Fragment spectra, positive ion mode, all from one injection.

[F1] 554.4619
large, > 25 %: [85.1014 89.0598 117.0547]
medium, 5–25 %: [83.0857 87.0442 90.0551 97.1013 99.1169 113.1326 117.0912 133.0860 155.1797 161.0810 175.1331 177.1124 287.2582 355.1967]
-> Ion C29H64NO8+, likely [M+NH4]+ of C29H60O8; structure open. Likely class: Organooxygen compounds. Elutes at 11.1 min.
Fragment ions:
- 83.0857 C6H11+
- 85.1014 C6H13+
- 87.0442 C4H7O2+
- 97.1013 C7H13+
- 99.1169 C7H15+
- 113.1326 C8H17+
- 117.0547 C5H9O3+
- 117.0912 C6H13O2+
- 155.1797 C11H23+
- 161.0810 C7H13O4+
- 175.1331 C9H19O3+
- 287.2582 C17H35O3+

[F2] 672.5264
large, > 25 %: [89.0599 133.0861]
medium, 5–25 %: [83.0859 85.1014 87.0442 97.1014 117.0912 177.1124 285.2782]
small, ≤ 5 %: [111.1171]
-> Ion C34H74NO11+, likely [M+NH4]+ of C34H70O11; structure open. Likely class: Organooxygen compounds. Elutes at 11.3 min.
Ranked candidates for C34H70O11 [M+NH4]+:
- CCCCCCCCCCCCCCOCCOCCOCCOCCOCCOCCOCCOCCOCCOCCO (0.50)
- not listed (0.50)
Fragment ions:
- 83.0859 C6H11+
- 85.1014 C6H13+
- 87.0442 C4H7O2+
- 89.0599 C4H9O2+
- 97.1014 C7H13+
- 111.1171 C8H15+
- 117.0912 C6H13O2+
- 133.0861 C6H13O3+
- 177.1124 C8H17O4+
- 285.2782 C18H37O2+

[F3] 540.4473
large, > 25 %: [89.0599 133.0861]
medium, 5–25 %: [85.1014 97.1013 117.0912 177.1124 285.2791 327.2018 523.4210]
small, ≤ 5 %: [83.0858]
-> Ion C28H62NO8+, likely [M+NH4]+ of C28H58O8; structure open. Elutes at 11.3 min.
Ranked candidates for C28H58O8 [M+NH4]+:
- CCCCCCCCCCCCCCOCCOCCOCCOCCOCCOCCOCCO (0.50)
- not listed (0.50)
Fragment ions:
- 83.0858 C6H11+
- 85.1014 C6H13+
- 97.1013 C7H13+
- 117.0912 C6H13O2+
- 285.2791 C18H37O2+
- 327.2018 C14H31O8+
- 523.4210 C28H59O8+ loss of NH3

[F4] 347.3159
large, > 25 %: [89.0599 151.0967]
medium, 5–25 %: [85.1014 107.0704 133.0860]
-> Composition C20H43O4+; not identified further. Likely class: Organooxygen compounds. Elutes at 11.4 min.
Fragment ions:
- 85.1014 C6H13+
- 107.0704 C4H11O3+
- 151.0967 C6H15O4+ loss of C14H28

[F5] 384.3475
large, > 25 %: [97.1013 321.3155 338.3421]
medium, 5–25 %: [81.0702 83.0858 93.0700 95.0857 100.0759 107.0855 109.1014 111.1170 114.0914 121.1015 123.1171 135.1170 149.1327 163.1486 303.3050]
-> Ion C23H46NO3+, likely [M+H]+ of C23H45NO3; structure open. Elutes at 11.6 min.
Ranked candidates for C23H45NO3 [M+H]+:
- 23-amino-23-oxotricosanoic acid, NC(=O)CCCCCCCCCCCCCCCCCCCCCC(=O)O (0.14)
- not listed (0.86)
Fragment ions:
- 81.0702 C6H9+
- 83.0858 C6H11+
- 93.0700 C7H9+
- 95.0857 C7H11+
- 97.1013 C7H13+
- 100.0759 C5H10NO+
- 107.0855 C8H11+
- 109.1014 C8H13+
- 111.1170 C8H15+
- 114.0914 C6H12NO+
- 121.1015 C9H13+
- 123.1171 C9H15+
- 135.1170 C10H15+
- 149.1327 C11H17+
- 163.1486 C12H19+
- 303.3050 C22H39+ loss of CH7NO3
- 321.3155 C22H41O+ loss of CH5NO2
- 338.3421 C22H44NO+ loss of CH2O2

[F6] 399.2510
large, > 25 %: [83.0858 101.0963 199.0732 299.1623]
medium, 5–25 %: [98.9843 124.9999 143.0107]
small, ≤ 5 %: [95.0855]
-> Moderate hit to Tri(butoxyethyl)phosphate, CCCCOCCOP(=O)(OCCOCCCC)OCCOCCCC; C18H39O7P as [M+H]+. The formula is firmer than the structure. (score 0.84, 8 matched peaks). Elutes at 11.7 min.
Fragment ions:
- 83.0858 C6H11+
- 98.9843 H4O4P+
- 101.0963 C6H13O+
- 124.9999 C2H6O4P+
- 143.0107 C2H8O5P+
- 199.0732 C6H16O5P+
- 299.1623 C12H28O6P+ loss of C6H12O

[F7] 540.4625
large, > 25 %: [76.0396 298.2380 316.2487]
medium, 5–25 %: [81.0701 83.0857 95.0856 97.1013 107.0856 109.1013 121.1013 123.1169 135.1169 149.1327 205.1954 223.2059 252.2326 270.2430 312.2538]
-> Composition C32H62NO5+; not identified further. Likely class: Carboxylic acids and derivatives. Elutes at 11.8 min.
Fragment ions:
- 76.0396 C2H6NO2+
- 81.0701 C6H9+
- 83.0857 C6H11+
- 95.0856 C7H11+
- 97.1013 C7H13+
- 107.0856 C8H11+
- 109.1013 C8H13+
- 121.1013 C9H13+
- 123.1169 C9H15+
- 135.1169 C10H15+
- 149.1327 C11H17+
- 205.1954 C15H25+
- 223.2059 C15H27O+
- 252.2326 C16H30NO+
- 270.2430 C16H32NO2+
- 298.2380 C17H32NO3+
- 312.2538 C18H34NO3+
- 316.2487 C17H34NO4+

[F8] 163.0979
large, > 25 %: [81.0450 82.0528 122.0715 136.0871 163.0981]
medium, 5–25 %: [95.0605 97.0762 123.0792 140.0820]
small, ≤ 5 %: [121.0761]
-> Composition C8H11N4+; not identified further. Elutes at 11.9 min.
Fragment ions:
- 81.0450 C4H5N2+ loss of C4H6N2
- 95.0605 C5H7N2+ loss of C3H4N2
- 97.0762 C5H9N2+ loss of C3H2N2
- 121.0761 C7H9N2+ loss of CH2N2
- 122.0715 C6H8N3+ loss of C2H3N
- 123.0792 C6H9N3+•
- 136.0871 C7H10N3+ loss of HCN
- 163.0981 C8H11N4+ precursor

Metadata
Source given for the study: environmental samples
Instrument: Q Exactive
Run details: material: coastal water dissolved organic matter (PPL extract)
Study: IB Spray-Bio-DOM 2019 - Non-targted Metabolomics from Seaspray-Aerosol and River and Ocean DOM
